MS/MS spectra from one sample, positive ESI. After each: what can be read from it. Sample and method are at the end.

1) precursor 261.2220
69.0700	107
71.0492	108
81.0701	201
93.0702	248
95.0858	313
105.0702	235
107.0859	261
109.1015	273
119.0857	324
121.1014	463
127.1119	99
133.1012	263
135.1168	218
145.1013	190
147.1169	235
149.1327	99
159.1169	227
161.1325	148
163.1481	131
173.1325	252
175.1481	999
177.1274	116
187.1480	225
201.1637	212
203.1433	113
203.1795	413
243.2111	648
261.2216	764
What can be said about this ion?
Composition C18H29O+; not identified further. Observed at 392 s.
Peaks: 261.2216 C18H29O+ (precursor); 243.2111 C18H27+ (H2O lost); 203.1795 C15H23+ (C3H6O lost); 203.1433 C14H19O+ (C4H10 lost); 201.1637 C15H21+ (C3H8O lost); 187.1480 C14H19+ (C4H10O lost); 177.1274 C12H17O+ (C6H12 lost); 175.1481 C13H19+ (C5H10O lost); 173.1325 C13H17+ (C5H12O lost); 163.1481 C12H19+ (C6H10O lost); 161.1325 C12H17+; 159.1169 C12H15+; 149.1327 C11H17+; 147.1169 C11H15+; 145.1013 C11H13+; 135.1168 C10H15+; 133.1012 C10H13+; 127.1119 C8H15O+; 121.1014 C9H13+; 119.0857 C9H11+; 109.1015 C8H13+; 107.0859 C8H11+; 105.0702 C8H9+; 95.0858 C7H11+; 93.0702 C7H9+; 81.0701 C6H9+; 71.0492 C4H7O+; 69.0700 C5H9+

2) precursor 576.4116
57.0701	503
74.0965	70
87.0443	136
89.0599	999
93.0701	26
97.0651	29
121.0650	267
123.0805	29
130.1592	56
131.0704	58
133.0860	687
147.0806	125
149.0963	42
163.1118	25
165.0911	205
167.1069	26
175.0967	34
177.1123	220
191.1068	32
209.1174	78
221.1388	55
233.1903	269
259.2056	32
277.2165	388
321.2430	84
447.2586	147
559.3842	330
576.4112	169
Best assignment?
Composition C30H58NO9+; not identified further. Observed at 389 s.
Peaks: 576.4112 C30H58NO9+ (precursor); 559.3842 C30H55O9+ (NH3 lost); 447.2586 C22H39O9+; 277.2165 C18H29O2+; 233.1903 C16H25O+; 221.1388 C10H21O5+; 209.1174 C12H17O3+; 177.1123 C8H17O4+; 165.0911 C10H13O2+; 149.0963 C10H13O+; 147.0806 C10H11O+; 133.0860 C6H13O3+; 131.0704 C6H11O3+; 121.0650 C8H9O+; 89.0599 C4H9O2+; 87.0443 C4H7O2+; 57.0701 C4H9+

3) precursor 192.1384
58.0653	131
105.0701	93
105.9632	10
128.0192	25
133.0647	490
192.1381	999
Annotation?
Composition C12H18NO+; not identified further. Observed at 388 s.
Candidates for C12H18NO [M]+, with the chance of each: (4-acetylphenyl)methyl-trimethylazanium, CC(=O)c1ccc(C[N+](C)(C)C)cc1: 0.30; other: 0.70
Peaks: 192.1381 C12H18NO+ (precursor); 133.0647 C9H9O+ (C3H9N lost); 105.0701 C8H9+ (C4H9NO lost); 58.0653 C3H8N+

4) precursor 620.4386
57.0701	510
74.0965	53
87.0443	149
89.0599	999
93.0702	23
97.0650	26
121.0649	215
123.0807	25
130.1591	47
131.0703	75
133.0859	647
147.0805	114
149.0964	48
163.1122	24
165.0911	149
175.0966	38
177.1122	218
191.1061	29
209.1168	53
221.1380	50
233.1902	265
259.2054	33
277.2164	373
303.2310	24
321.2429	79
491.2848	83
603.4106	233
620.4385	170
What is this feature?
Composition C32H62NO10+; not identified further. Observed at 391 s.
Peaks: 620.4385 C32H62NO10+ (precursor); 603.4106 C32H59O10+ (NH3 lost); 491.2848 C24H43O10+; 321.2429 C20H33O3+; 277.2164 C18H29O2+; 233.1902 C16H25O+; 221.1380 C10H21O5+; 209.1168 C12H17O3+; 177.1122 C8H17O4+; 165.0911 C10H13O2+; 149.0964 C10H13O+; 147.0805 C10H11O+; 133.0859 C6H13O3+; 131.0703 C6H11O3+; 121.0649 C8H9O+; 89.0599 C4H9O2+; 87.0443 C4H7O2+; 57.0701 C4H9+

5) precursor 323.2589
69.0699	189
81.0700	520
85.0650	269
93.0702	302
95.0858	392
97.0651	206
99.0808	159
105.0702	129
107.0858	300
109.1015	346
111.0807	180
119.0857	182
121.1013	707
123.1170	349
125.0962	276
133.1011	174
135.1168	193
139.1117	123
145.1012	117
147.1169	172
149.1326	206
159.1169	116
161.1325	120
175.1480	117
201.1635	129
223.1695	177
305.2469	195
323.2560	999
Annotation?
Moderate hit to Imbricatolic Acid, C=C1CCC2C(C)(C(=O)O)CCCC2(C)C1CCC(C)CCO; C20H34O3 as [M+H]+. The formula is firmer than the structure. Observed at 393 s.
Peaks: 323.2560 C20H35O3+ (precursor); 175.1480 C13H19+; 161.1325 C12H17+; 159.1169 C12H15+; 149.1326 C11H17+; 147.1169 C11H15+; 145.1012 C11H13+; 135.1168 C10H15+; 133.1011 C10H13+; 123.1170 C9H15+; 121.1013 C9H13+; 119.0857 C9H11+; 109.1015 C8H13+; 107.0858 C8H11+; 105.0702 C8H9+; 99.0808 C6H11O+; 97.0651 C6H9O+; 95.0858 C7H11+; 93.0702 C7H9+; 85.0650 C5H9O+; 81.0700 C6H9+; 69.0699 C5H9+

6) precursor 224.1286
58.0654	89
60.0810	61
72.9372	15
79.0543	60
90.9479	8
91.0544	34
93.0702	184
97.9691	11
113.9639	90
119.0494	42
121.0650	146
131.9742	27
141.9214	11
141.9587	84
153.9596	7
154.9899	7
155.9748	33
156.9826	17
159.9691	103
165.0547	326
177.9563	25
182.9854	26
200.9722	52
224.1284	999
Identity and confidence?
Composition C12H18NO3+; not identified further. Observed at 388 s.
Peaks: 224.1284 C12H18NO3+ (precursor); 165.0547 C9H9O3+ (C3H9N lost); 121.0650 C8H9O+; 119.0494 C8H7O+; 93.0702 C7H9+; 91.0544 C7H7+; 79.0543 C6H7+; 60.0810 C3H10N+; 58.0654 C3H8N+

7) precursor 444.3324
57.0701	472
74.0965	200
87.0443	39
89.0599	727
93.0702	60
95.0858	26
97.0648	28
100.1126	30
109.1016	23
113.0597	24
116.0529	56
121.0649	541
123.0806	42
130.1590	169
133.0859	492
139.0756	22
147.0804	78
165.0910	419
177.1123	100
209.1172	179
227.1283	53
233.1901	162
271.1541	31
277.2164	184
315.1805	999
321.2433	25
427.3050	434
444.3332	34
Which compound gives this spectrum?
Composition C24H46NO6+; not identified further. Likely class: Benzene and substituted derivatives. Observed at 393 s.
Peaks: 444.3332 C24H46NO6+ (precursor); 427.3050 C24H43O6+ (NH3 lost); 315.1805 C16H27O6+; 233.1901 C16H25O+; 227.1283 C12H19O4+; 209.1172 C12H17O3+; 165.0910 C10H13O2+; 147.0804 C10H11O+; 123.0806 C8H11O+; 121.0649 C8H9O+; 93.0702 C7H9+; 57.0701 C4H9+

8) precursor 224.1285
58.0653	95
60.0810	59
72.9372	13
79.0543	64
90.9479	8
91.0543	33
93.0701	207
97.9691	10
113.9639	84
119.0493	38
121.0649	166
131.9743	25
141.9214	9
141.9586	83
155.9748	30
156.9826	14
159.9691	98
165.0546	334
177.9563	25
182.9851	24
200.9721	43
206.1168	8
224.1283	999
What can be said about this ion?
Composition C12H18NO3+; not identified further. Observed at 394 s.
Peaks: 224.1283 C12H18NO3+ (precursor); 165.0546 C9H9O3+ (C3H9N lost); 121.0649 C8H9O+; 119.0493 C8H7O+; 93.0701 C7H9+; 91.0543 C7H7+; 79.0543 C6H7+; 60.0810 C3H10N+; 58.0653 C3H8N+

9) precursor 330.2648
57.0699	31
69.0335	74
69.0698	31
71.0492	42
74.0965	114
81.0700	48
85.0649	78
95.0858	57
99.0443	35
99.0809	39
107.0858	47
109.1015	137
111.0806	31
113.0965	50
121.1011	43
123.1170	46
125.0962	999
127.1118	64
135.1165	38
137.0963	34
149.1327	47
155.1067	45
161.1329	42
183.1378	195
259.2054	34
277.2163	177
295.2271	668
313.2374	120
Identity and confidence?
Composition C18H36NO4+; not identified further. Observed at 389 s.
Peaks: 313.2374 C18H33O4+ (NH3 lost); 295.2271 C18H31O3+ (H2O + NH3 lost); 277.2163 C18H29O2+ (2 H2O + NH3 lost); 183.1378 C11H19O2+; 161.1329 C12H17+; 155.1067 C9H15O2+; 149.1327 C11H17+; 127.1118 C8H15O+; 125.0962 C8H13O+; 123.1170 C9H15+; 121.1011 C9H13+; 113.0965 C7H13O+; 109.1015 C8H13+; 107.0858 C8H11+; 95.0858 C7H11+; 85.0649 C5H9O+; 81.0700 C6H9+; 71.0492 C4H7O+; 69.0335 C4H5O+

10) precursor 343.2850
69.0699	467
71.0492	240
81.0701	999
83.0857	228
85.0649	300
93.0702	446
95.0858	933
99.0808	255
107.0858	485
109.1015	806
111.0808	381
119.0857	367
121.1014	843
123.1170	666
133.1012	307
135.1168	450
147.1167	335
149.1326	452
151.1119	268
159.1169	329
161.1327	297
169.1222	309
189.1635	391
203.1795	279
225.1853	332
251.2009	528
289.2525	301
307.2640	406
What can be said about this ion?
Ion C20H39O4+, likely [M+H]+ of C20H38O4; structure open. Observed at 390 s.
Peaks: 307.2640 C20H35O2+ (2 H2O lost); 289.2525 C20H33O+ (3 H2O lost); 225.1853 C14H25O2+; 169.1222 C10H17O2+; 161.1327 C12H17+; 159.1169 C12H15+; 151.1119 C10H15O+; 149.1326 C11H17+; 147.1167 C11H15+; 135.1168 C10H15+; 133.1012 C10H13+; 123.1170 C9H15+; 121.1014 C9H13+; 119.0857 C9H11+; 111.0808 C7H11O+; 109.1015 C8H13+; 107.0858 C8H11+; 99.0808 C6H11O+; 95.0858 C7H11+; 93.0702 C7H9+; 85.0649 C5H9O+; 83.0857 C6H11+; 81.0701 C6H9+; 71.0492 C4H7O+; 69.0699 C5H9+

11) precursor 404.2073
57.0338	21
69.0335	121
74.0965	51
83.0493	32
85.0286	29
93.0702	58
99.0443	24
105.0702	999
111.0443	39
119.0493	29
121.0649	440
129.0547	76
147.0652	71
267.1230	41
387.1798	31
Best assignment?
Ion C22H30NO6+, likely [M+NH4]+ of C22H26O6; structure open. Observed at 387 s.
Candidates for C22H26O6 [M+NH4]+, with the chance of each: Cc1ccc(C2OC3COC(c4ccc(C)cc4)OC3C(C(O)CO)O2)cc1: 0.47; Cc1ccc(C2OCC(C(O)C(O)C3COC(c4ccc(C)cc4)O3)O2)cc1: 0.09; Cc1ccccc1C1OC2COC(c3ccccc3C)OC2C(C(O)CO)O1: 0.04; Cc1ccc(C2OCC(C3OC(c4ccc(C)cc4)OC3C(O)CO)O2)cc1: 0.03; other: 0.37
Peaks: 267.1230 C14H19O5+; 147.0652 C6H11O4+; 129.0547 C6H9O3+; 121.0649 C8H9O+; 105.0702 C8H9+; 93.0702 C7H9+; 69.0335 C4H5O+

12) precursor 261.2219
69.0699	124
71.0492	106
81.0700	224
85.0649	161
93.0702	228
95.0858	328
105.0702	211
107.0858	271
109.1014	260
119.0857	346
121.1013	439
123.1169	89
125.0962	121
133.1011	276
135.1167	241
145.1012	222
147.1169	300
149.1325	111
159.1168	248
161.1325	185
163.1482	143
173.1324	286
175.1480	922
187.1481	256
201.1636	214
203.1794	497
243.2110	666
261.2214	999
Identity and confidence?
Composition C18H29O+; not identified further. Observed at 386 s.
Peaks: 261.2214 C18H29O+ (precursor); 243.2110 C18H27+ (H2O lost); 203.1794 C15H23+ (C3H6O lost); 201.1636 C15H21+ (C3H8O lost); 187.1481 C14H19+ (C4H10O lost); 175.1480 C13H19+ (C5H10O lost); 173.1324 C13H17+ (C5H12O lost); 163.1482 C12H19+ (C6H10O lost); 161.1325 C12H17+; 159.1168 C12H15+; 149.1325 C11H17+; 147.1169 C11H15+; 145.1012 C11H13+; 135.1167 C10H15+; 133.1011 C10H13+; 125.0962 C8H13O+; 123.1169 C9H15+; 121.1013 C9H13+; 119.0857 C9H11+; 109.1014 C8H13+; 107.0858 C8H11+; 105.0702 C8H9+; 95.0858 C7H11+; 93.0702 C7H9+; 85.0649 C5H9O+; 81.0700 C6H9+; 71.0492 C4H7O+; 69.0699 C5H9+

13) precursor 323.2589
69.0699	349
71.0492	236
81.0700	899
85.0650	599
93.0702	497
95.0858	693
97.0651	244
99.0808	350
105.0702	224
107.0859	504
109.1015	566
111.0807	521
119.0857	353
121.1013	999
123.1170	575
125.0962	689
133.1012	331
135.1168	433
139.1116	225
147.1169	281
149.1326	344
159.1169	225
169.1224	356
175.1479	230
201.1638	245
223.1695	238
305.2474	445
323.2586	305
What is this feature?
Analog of FA 18:2;O; mass difference +26.0157, +C2H2. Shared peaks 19, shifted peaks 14. So [M+H]+ of C20H34O3. Probably C2H2 more (two carbons and a double bond); the site is not known. The scaffold is a hypothesis. Observed at 386 s.
Peaks: 323.2586 C20H35O3+ (precursor); 305.2474 C20H33O2+ (H2O lost); 175.1479 C13H19+; 159.1169 C12H15+; 149.1326 C11H17+; 147.1169 C11H15+; 139.1116 C9H15O+; 135.1168 C10H15+; 133.1012 C10H13+; 125.0962 C8H13O+; 123.1170 C9H15+; 121.1013 C9H13+; 119.0857 C9H11+; 111.0807 C7H11O+; 109.1015 C8H13+; 107.0859 C8H11+; 105.0702 C8H9+; 99.0808 C6H11O+; 97.0651 C6H9O+; 95.0858 C7H11+; 93.0702 C7H9+; 85.0650 C5H9O+; 81.0700 C6H9+; 71.0492 C4H7O+; 69.0699 C5H9+

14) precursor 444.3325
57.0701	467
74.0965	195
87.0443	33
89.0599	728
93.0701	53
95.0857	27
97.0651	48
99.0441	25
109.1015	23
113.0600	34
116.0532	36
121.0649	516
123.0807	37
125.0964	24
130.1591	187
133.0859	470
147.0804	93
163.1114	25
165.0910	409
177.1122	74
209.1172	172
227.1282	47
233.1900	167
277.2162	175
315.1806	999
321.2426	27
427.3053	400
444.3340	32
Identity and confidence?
Composition C24H46NO6+; not identified further. Likely class: Benzene and substituted derivatives. Observed at 387 s.
Peaks: 444.3340 C24H46NO6+ (precursor); 427.3053 C24H43O6+ (NH3 lost); 315.1806 C16H27O6+; 233.1900 C16H25O+; 227.1282 C12H19O4+; 209.1172 C12H17O3+; 165.0910 C10H13O2+; 147.0804 C10H11O+; 121.0649 C8H9O+; 97.0651 C6H9O+; 93.0701 C7H9+; 57.0701 C4H9+

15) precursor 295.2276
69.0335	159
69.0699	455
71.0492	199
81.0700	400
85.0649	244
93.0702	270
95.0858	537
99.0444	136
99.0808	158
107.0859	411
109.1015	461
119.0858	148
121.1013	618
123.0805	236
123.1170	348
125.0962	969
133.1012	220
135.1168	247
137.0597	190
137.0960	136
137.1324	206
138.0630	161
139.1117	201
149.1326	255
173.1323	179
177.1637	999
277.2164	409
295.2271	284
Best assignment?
Composition C18H31O3+; not identified further. Observed at 391 s.
Peaks: 295.2271 C18H31O3+ (precursor); 277.2164 C18H29O2+ (H2O lost); 177.1637 C13H21+; 149.1326 C11H17+; 139.1117 C9H15O+; 137.1324 C10H17+; 137.0960 C9H13O+; 137.0597 C8H9O2+; 135.1168 C10H15+; 133.1012 C10H13+; 125.0962 C8H13O+; 123.1170 C9H15+; 123.0805 C8H11O+; 121.1013 C9H13+; 119.0858 C9H11+; 109.1015 C8H13+; 107.0859 C8H11+; 99.0808 C6H11O+; 99.0444 C5H7O2+; 95.0858 C7H11+; 93.0702 C7H9+; 85.0649 C5H9O+; 81.0700 C6H9+; 71.0492 C4H7O+; 69.0699 C5H9+; 69.0335 C4H5O+

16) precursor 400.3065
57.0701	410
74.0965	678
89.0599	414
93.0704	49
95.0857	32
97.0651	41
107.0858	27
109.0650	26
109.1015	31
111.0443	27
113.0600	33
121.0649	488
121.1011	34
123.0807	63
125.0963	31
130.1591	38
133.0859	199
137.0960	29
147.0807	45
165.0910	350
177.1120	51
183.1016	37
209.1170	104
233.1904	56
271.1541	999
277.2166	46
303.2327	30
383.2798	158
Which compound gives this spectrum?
Composition C22H42NO5+; not identified further. Likely class: Benzene and substituted derivatives. Observed at 389 s.
Peaks: 383.2798 C22H39O5+ (NH3 lost); 271.1541 C14H23O5+; 209.1170 C12H17O3+; 165.0910 C10H13O2+; 147.0807 C10H11O+; 123.0807 C8H11O+; 121.0649 C8H9O+; 97.0651 C6H9O+; 93.0704 C7H9+; 57.0701 C4H9+

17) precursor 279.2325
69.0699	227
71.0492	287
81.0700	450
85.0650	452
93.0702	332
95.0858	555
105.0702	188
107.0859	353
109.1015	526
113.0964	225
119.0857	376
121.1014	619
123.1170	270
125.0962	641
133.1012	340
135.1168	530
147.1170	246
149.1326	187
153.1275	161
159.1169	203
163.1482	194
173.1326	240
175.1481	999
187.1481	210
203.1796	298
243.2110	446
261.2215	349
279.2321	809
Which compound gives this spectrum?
Composition C18H31O2+; not identified further. Observed at 392 s.
Peaks: 279.2321 C18H31O2+ (precursor); 261.2215 C18H29O+ (H2O lost); 243.2110 C18H27+ (2 H2O lost); 203.1796 C15H23+ (C3H8O2 lost); 175.1481 C13H19+; 163.1482 C12H19+; 153.1275 C10H17O+; 149.1326 C11H17+; 147.1170 C11H15+; 135.1168 C10H15+; 133.1012 C10H13+; 125.0962 C8H13O+; 123.1170 C9H15+; 121.1014 C9H13+; 119.0857 C9H11+; 113.0964 C7H13O+; 109.1015 C8H13+; 107.0859 C8H11+; 105.0702 C8H9+; 95.0858 C7H11+; 93.0702 C7H9+; 85.0650 C5H9O+; 81.0700 C6H9+; 71.0492 C4H7O+; 69.0699 C5H9+

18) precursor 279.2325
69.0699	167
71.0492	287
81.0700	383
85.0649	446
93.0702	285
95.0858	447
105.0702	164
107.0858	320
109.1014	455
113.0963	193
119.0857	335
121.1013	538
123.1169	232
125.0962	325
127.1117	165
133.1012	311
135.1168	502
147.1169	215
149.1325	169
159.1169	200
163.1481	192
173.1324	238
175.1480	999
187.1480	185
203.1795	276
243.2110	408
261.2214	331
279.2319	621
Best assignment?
Composition C18H31O2+; not identified further. Observed at 386 s.
Peaks: 279.2319 C18H31O2+ (precursor); 261.2214 C18H29O+ (H2O lost); 243.2110 C18H27+ (2 H2O lost); 203.1795 C15H23+ (C3H8O2 lost); 175.1480 C13H19+; 163.1481 C12H19+; 149.1325 C11H17+; 147.1169 C11H15+; 135.1168 C10H15+; 133.1012 C10H13+; 127.1117 C8H15O+; 125.0962 C8H13O+; 123.1169 C9H15+; 121.1013 C9H13+; 119.0857 C9H11+; 113.0963 C7H13O+; 109.1014 C8H13+; 107.0858 C8H11+; 105.0702 C8H9+; 95.0858 C7H11+; 93.0702 C7H9+; 85.0649 C5H9O+; 81.0700 C6H9+; 71.0492 C4H7O+; 69.0699 C5H9+

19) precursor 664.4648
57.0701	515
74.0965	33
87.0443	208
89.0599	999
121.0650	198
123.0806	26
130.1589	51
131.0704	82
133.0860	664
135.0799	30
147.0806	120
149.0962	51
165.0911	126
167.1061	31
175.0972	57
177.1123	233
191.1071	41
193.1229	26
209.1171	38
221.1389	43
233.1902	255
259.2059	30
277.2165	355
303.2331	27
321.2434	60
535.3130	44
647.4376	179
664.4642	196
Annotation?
Composition C34H66NO11+; not identified further. Likely class: Benzene and substituted derivatives. Observed at 391 s.
Peaks: 664.4642 C34H66NO11+ (precursor); 647.4376 C34H63O11+ (NH3 lost); 535.3130 C26H47O11+; 321.2434 C20H33O3+; 277.2165 C18H29O2+; 233.1902 C16H25O+; 221.1389 C10H21O5+; 191.1071 C12H15O2+; 177.1123 C8H17O4+; 175.0972 C8H15O4+; 165.0911 C10H13O2+; 149.0962 C10H13O+; 147.0806 C10H11O+; 133.0860 C6H13O3+; 131.0704 C6H11O3+; 121.0650 C8H9O+; 89.0599 C4H9O2+; 87.0443 C4H7O2+; 57.0701 C4H9+

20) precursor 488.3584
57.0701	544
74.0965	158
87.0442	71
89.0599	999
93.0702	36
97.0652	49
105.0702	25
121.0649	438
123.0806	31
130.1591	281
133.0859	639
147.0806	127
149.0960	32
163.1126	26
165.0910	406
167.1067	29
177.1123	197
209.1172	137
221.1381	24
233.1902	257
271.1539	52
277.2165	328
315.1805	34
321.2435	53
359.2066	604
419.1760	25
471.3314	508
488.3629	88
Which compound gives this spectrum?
Composition C26H50NO7+; not identified further. Likely class: Benzene and substituted derivatives. Observed at 391 s.
Peaks: 488.3629 C26H50NO7+ (precursor); 471.3314 C26H47O7+ (NH3 lost); 359.2066 C18H31O7+; 271.1539 C14H23O5+; 233.1902 C16H25O+; 209.1172 C12H17O3+; 165.0910 C10H13O2+; 147.0806 C10H11O+; 121.0649 C8H9O+; 97.0652 C6H9O+; 87.0442 C4H7O2+; 57.0701 C4H9+

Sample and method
Species named by the depositors: Cyanobacteria
Instrument: Q Exactive
Study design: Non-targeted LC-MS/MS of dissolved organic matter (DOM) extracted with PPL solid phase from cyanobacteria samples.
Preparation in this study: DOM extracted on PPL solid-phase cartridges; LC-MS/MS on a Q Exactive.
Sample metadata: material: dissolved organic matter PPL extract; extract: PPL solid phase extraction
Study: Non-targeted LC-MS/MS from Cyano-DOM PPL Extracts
